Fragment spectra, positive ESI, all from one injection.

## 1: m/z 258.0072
164.0162|7 "C8H6NOS+ (loss of C2H6S2)"; 167.9927|5 "C7H6NS2+ (loss of C3H6OS)"; 171.0292|4 "C8H11S2+ (loss of C2HNOS)"; 178.0317|5 "C9H8NOS+ (loss of CH4S2)"; 182.0101|10 "C8H8NS2+ (loss of C2H4OS)"; 184.0000|5; 195.9883|37 "C8H6NOS2+ (loss of C2H6S)"; 196.9926|6; 197.9807|7; 199.0243|14 "C9H11OS2+ (loss of CHNS)"; 210.0043|32 "C9H8NOS2+ (loss of CH4S)"; 211.0116|45 "C9H9NOS2+•"; 211.9967|12; 213.0045|8; 225.0272|9 "C10H11NOS2+•"; 227.0192|11; 227.9604|32 "C8H6NOS3+ (loss of C2H6)"; 228.9613|4; 230.9601|7; 242.9838|17 "C9H9NOS3+•"; 245.9852|5; 258.0070|100 "C10H12NOS3+ precursor".
ID: Ion C10H12NOS3+, likely [M+H]+ of C10H11NOS3; structure open. RT = 7.3 min

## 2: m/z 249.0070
97.0106|8 "C5H5S+ (loss of C4H8O2S2)"; 109.0287|13 "C6H5O2+ (loss of C3H8S3)"; 125.0054|8 "C6H5OS+ (loss of C3H8OS2)"; 130.0291|17; 141.0002|6 "C6H5O2S+ (loss of C3H8S2)"; 152.9997|20 "C7H5O2S+ (loss of C2H8S2)"; 154.0069|7; 156.9771|11 "C6H5OS2+ (loss of C3H8OS)"; 157.9860|10 "C6H6OS2+•"; 158.9932|10 "C6H7OS2+ (loss of C3H6OS)"; 167.0155|12 "C8H7O2S+ (loss of CH6S2)"; 184.9722|51 "C7H5O2S2+ (loss of C2H8S)"; 185.9795|47 "C7H6O2S2+•"; 186.9875|51 "C7H7O2S2+ (loss of C2H6S)"; 188.9850|6; 201.0034|84 "C8H9O2S2+ (loss of CH4S)"; 202.0108|56 "C8H10O2S2+•"; 203.0124|7; 218.9598|27 "C7H7O2S3+ (loss of C2H6)"; 233.9836|54 "C8H10O2S3+•"; 234.9865|7; 249.0068|100 "C9H13O2S3+ precursor".
ID: Ion C9H13O2S3+, likely [M+H]+ of C9H12O2S3; structure open. RT = 8.0 min.
Possible structures for C9H12O2S3 [M+H]+ (probability): 30% CSc1cc(O)c(SC)c(SC)c1O | 5% CSc1c(O)cc(O)c(SC)c1SC (in silico) | 3% CSc1cc(O)c(O)c(SC)c1SC (in silico) | 62% not listed

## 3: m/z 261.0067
91.0541|9 "C7H7+ (loss of C3H6O2S3)"; 123.0262|15 "C7H7S+ (loss of C3H6O2S2)"; 124.0339|19 "C7H8S+•"; 138.0494|14 "C8H10S+•"; 156.0060|11 "C7H8S2+•"; 157.0125|7; 171.0297|19 "C8H11S2+ (loss of C2H2O2S)"; 184.0005|23 "C8H8OS2+•"; 185.0085|13 "C8H9OS2+ (loss of C2H4OS)"; 197.9813|13 "C8H6O2S2+•"; 198.9869|11; 199.0242|75 "C9H11OS2+ (loss of CH2OS)"; 202.9665|9; 211.9960|69 "C9H8O2S2+•"; 213.0020|31; 214.0114|13 "C9H10O2S2+•"; 227.0191|66 "C10H11O2S2+ (loss of H2S)"; 228.0217|7; 230.9602|39 "C8H7O2S3+ (loss of C2H6)"; 244.9775|7; 245.9826|31; 261.0067|100 "C10H13O2S3+ precursor".
ID: Ion C10H13O2S3+, likely [M+H]+ of C10H12O2S3; structure open. Class: Organooxygen compounds. RT = 7.3 min.
Possible structures for C10H12O2S3 [M+H]+ (probability): 30% CSC1=C(C)C(=O)C(SC)=C(SC)C1=O | 3% CSC1=C(C)C(SC)=C(SC)C(=O)C1=O (in silico) | 67% not listed

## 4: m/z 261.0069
91.0542|13 "C7H7+ (loss of C3H6O2S3)"; 123.0263|20 "C7H7S+ (loss of C3H6O2S2)"; 124.0342|28 "C7H8S+•"; 125.0414|10 "C7H9S+ (loss of C3H4O2S2)"; 138.0499|15 "C8H10S+•"; 156.0060|13 "C7H8S2+•"; 171.0307|19; 184.0006|28 "C8H8OS2+•"; 185.0078|13; 198.9880|16 "C8H7O2S2+ (loss of C2H6S)"; 199.0249|78 "C9H11OS2+ (loss of CH2OS)"; 200.0267|10; 202.9657|11 "C7H7OS3+ (loss of C3H6O)"; 211.9962|61 "C9H8O2S2+•"; 213.0025|30; 214.0101|14; 217.0759|22; 227.0191|61 "C10H11O2S2+ (loss of H2S)"; 228.0234|8; 230.9604|48 "C8H7O2S3+ (loss of C2H6)"; 245.9838|37 "C9H10O2S3+•"; 261.0070|100 "C10H13O2S3+ precursor".
ID: Ion C10H13O2S3+, likely [M+H]+ of C10H12O2S3; structure open. RT = 4.6 min.
Possible structures for C10H12O2S3 [M+H]+ (probability): 30% CSC1=C(C)C(=O)C(SC)=C(SC)C1=O | 3% CSC1=C(C)C(SC)=C(SC)C(=O)C1=O (in silico) | 67% not listed

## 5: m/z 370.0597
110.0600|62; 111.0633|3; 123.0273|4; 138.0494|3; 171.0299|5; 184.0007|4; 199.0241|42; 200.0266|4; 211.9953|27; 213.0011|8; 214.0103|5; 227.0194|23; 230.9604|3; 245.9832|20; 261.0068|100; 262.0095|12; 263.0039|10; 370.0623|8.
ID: Unknown. RT = 6.4 min

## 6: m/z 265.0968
93.0330|7 "C6H5O+ (loss of C10H8N2O)"; 118.0654|18 "C8H8N+ (loss of C8H5NO2)"; 120.0443|76 "C7H6NO+ (loss of C9H7NO)"; 131.0492|5 "C9H7O+ (loss of C7H6N2O)"; 148.0394|67 "C8H6NO2+ (loss of C8H7N)"; 149.0429|6; 247.0876|7; 265.0970|100 "C16H13N2O2+ precursor".
ID: Ion C16H13N2O2+, likely [M+H]+ of C16H12N2O2; structure open. RT = 7.6 min.
Possible structures for C16H12N2O2 [M+H]+ (probability): 45% O=C1Nc2ccccc2C(=O)N2c3ccccc3CC12 | 4% 2-hydroxy-2-(1H-indol-3-yl)-1H-indol-3-one, O=C1c2ccccc2NC1(O)c1c[nH]c2ccccc12 | 51% not listed

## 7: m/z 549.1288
123.0663|5 "C5H7N4+"; 181.0857|3; 199.0241|18; 211.9947|8; 227.0189|13 "C9H7O7+"; 245.9837|7; 261.0070|23; 291.1444|51; 341.1241|3; 359.1334|4; 427.1426|6 "C22H16FN8O+ (loss of C2H2O6)"; 441.1076|6; 455.1347|6; 459.1147|4 "C21H15N8O5+ (loss of C3H3FO2)"; 469.0986|7 "C22H13N8O5+ (loss of C2H5FO2)"; 473.0756|6 "C21H10FN8O5+ (loss of C3H8O2)"; 487.1092|8 "C22H15N8O6+ (loss of C2H3FO)"; 501.0717|13; 502.0751|4; 503.1283|3; 531.1179|9 "C24H16FN8O6+ (loss of H2O)"; 549.1279|100 "C24H18FN8O7+ precursor".
ID: Precursor ion composition C24H18FN8O7+; no structure assigned. RT = 7.7 min

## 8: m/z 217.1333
70.0654|16 "C4H8N+ (loss of C9H9NO)"; 103.0539|12 "C8H7+ (loss of C5H10N2O)"; 105.0700|25 "C8H9+ (loss of C5H8N2O)"; 120.0810|22 "C8H10N+ (loss of C5H7NO)"; 170.0958|5 "C12H12N+ (loss of CH5NO)"; 172.1122|75 "C12H14N+ (loss of CH3NO)"; 173.1148|8; 189.1400|9; 217.1333|100 "C13H17N2O+ precursor".
ID: The ion is C13H17N2O+. Possibly formed in the source. RT = 4.6 min

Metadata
Organism or sample type: Burkholderia
Acquired on: impact
Preparation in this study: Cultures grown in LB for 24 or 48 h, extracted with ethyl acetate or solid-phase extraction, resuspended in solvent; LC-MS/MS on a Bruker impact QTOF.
Sample: time: 24 h; strain: Burkholderia cenocepacia J2315; extract: ethyl acetate; medium: LB
Project: Burkholderia trimethoprim LB
